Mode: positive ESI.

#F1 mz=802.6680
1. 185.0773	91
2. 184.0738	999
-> Likely formula C46H92NO7P ([M+H]+, ion C46H93NO7P+). It comes off at 24.1 min.

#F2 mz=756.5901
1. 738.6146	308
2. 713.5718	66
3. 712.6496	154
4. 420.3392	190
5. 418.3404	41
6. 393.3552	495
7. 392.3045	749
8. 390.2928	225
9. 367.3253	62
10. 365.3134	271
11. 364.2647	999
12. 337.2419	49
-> Composition C43H83NO7P+; not identified further. Class: Glycerophospholipids. It comes off at 23.4 min.

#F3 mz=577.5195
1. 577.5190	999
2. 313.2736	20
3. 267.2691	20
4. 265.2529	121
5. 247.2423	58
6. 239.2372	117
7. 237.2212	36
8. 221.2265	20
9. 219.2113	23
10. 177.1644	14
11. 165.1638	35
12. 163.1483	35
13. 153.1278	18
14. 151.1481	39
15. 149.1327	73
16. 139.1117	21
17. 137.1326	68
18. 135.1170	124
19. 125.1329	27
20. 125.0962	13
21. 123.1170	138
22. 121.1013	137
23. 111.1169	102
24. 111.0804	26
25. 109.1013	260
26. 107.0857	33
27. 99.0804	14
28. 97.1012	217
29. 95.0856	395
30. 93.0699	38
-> Composition C37H69O4+; not identified further. Class: Glycerolipids. It comes off at 23.6 min.

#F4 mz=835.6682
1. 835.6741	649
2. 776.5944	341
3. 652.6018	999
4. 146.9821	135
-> [M+Na]+ of SM 42:2;O2, C47H93N2O6P. It comes off at 23.6 min.

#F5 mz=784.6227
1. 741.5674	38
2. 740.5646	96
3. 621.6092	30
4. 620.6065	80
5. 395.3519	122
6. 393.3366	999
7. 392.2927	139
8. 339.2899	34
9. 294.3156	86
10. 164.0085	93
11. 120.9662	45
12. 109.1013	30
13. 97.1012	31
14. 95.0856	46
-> Peaks explained: 395.3519 C25H47O3+, 393.3366 C25H45O3+, 392.2927 C20H43NO4P+, 294.3156 C20H40N+. Likely formula C45H86NO7P ([M+H]+, ion C45H87NO7P+). Class: Glycerophospholipids. It comes off at 24.3 min.

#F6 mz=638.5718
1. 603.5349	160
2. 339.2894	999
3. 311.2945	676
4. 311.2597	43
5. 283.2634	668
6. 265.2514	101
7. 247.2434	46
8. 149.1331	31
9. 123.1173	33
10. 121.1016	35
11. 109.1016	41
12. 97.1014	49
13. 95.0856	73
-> diacylglycerol; DG 18:1_18:1; C39H72O5; [M+NH4]+. It comes off at 23.5 min.

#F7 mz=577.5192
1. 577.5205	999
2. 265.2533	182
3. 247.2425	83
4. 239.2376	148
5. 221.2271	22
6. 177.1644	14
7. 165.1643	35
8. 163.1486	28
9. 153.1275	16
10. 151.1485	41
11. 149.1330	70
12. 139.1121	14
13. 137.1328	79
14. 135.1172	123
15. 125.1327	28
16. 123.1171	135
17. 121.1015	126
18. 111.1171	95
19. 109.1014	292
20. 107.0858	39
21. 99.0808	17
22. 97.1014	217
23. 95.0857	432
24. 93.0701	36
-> Composition C37H69O4+; not identified further. Class: Glycerolipids. It comes off at 23.4 min.

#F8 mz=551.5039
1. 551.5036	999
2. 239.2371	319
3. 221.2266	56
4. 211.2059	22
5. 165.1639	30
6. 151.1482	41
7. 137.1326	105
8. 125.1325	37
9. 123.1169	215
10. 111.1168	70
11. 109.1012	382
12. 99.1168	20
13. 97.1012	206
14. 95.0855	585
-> Composition C35H67O4+; not identified further. Class: Glycerolipids. It comes off at 23.3 min.

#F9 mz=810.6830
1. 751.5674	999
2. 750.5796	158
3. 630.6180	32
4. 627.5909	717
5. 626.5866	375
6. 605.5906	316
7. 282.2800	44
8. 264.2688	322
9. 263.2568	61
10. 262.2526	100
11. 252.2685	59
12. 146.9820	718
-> Assigned ions: 627.5909 C39H79O5+, 282.2800 C18H36NO+, 264.2688 C18H34N+, 262.2526 C18H32N+, 252.2685 C17H34N+. Lipid: HexCer 42:2;O2 (C48H91NO8, [M+H]+). It comes off at 23.6 min.

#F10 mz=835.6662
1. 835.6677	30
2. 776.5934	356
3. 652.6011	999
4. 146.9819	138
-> Fragments: 776.5934 C44H84NNaO6P+, 146.9819 C2H5NaO4P+. [M+Na]+ of SM 42:2;O2, C47H93N2O6P. It comes off at 23.5 min.

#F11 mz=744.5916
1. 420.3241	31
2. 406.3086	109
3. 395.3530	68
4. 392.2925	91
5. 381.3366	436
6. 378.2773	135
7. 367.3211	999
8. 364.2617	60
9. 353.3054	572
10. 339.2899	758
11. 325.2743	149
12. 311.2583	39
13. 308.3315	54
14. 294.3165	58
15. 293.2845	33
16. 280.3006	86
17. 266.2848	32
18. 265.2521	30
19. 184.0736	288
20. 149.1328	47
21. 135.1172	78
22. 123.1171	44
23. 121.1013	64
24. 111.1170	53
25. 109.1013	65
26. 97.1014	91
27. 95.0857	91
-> Assigned ions: 367.3211 C23H43O3+, 353.3054 C22H41O3+, 339.2899 C21H39O3+. Likely formula C42H82NO7P ([M+H]+, ion C42H83NO7P+). Class: Glycerophospholipids. It comes off at 23.7 min.

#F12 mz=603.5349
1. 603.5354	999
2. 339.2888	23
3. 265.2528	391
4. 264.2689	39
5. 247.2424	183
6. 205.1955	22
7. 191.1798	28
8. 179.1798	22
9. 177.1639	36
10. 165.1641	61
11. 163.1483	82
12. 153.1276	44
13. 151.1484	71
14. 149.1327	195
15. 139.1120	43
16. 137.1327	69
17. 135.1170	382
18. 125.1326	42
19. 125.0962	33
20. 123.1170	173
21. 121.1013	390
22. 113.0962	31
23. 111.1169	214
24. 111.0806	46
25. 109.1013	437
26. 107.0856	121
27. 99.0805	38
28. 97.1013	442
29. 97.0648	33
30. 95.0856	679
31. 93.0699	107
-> Fragments: 265.2528 C18H33O+, 109.1013 C8H13+, 97.1013 C7H13+, 95.0856 C7H11+. Composition C39H71O4+; not identified further. It comes off at 23.5 min.

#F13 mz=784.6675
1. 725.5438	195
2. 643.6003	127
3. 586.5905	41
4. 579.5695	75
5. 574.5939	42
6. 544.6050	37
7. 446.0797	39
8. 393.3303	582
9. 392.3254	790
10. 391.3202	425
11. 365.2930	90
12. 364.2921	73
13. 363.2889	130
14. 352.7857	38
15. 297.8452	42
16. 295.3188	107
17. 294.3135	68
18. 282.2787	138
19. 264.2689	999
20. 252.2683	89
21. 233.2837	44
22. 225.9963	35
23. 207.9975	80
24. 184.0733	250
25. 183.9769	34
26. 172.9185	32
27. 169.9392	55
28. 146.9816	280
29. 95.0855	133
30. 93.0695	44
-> Main product ions: 391.3202 C25H43O3+, 282.2787 C18H36NO+, 264.2689 C18H34N+, 95.0855 C7H11+. Level 3: HexCer 18:1;O2/22:0 | C46H89NO8 | [M+H]+. Double-bond positions are not determined. It comes off at 23.7 min.

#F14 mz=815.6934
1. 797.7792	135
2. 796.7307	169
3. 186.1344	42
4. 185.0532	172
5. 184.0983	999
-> No annotation. It comes off at 23.6 min.

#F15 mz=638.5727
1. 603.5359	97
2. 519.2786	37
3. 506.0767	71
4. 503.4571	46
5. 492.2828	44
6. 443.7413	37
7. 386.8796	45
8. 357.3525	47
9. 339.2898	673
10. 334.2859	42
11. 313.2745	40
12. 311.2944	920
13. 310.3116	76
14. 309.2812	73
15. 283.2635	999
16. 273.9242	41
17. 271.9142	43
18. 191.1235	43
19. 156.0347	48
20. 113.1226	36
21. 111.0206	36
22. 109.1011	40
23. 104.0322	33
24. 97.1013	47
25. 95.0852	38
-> diacylglycerol; DG 18:1_18:1; C39H72O5; [M+NH4]+. Chain lengths come from the fragments; sn-positions and double-bond positions are open. It comes off at 23.6 min.

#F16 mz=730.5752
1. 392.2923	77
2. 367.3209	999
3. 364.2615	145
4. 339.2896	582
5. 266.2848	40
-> Peaks explained: 392.2923 C20H43NO4P+, 367.3209 C23H43O3+, 364.2615 C18H39NO4P+, 339.2896 C21H39O3+. Composition C41H81NO7P+; not identified further. Class: Glycerophospholipids. It comes off at 23.3 min.

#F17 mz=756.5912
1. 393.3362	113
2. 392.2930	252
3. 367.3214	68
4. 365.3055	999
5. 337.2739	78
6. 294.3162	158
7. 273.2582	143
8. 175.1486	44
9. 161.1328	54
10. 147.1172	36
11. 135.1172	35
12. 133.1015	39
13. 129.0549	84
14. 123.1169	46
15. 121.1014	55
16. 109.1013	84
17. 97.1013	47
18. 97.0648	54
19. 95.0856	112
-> Composition C43H83NO7P+; not identified further. Class: Glycerophospholipids. It comes off at 23.6 min.

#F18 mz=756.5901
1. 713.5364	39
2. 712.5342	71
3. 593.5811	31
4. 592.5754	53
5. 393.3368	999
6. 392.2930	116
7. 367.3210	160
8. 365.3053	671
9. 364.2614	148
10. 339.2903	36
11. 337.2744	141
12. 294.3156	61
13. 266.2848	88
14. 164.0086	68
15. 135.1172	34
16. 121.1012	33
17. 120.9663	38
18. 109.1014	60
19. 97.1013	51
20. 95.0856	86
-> Composition C43H83NO7P+; not identified further. Class: Glycerophospholipids. It comes off at 23.4 min.

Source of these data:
Species: Homo sapiens
Instrument: LTQ Orbitrap Velos
Strain: HEK293T
Time: 48 h
Material: cells
Treatment: viral protein NSP8 plasmid
Study: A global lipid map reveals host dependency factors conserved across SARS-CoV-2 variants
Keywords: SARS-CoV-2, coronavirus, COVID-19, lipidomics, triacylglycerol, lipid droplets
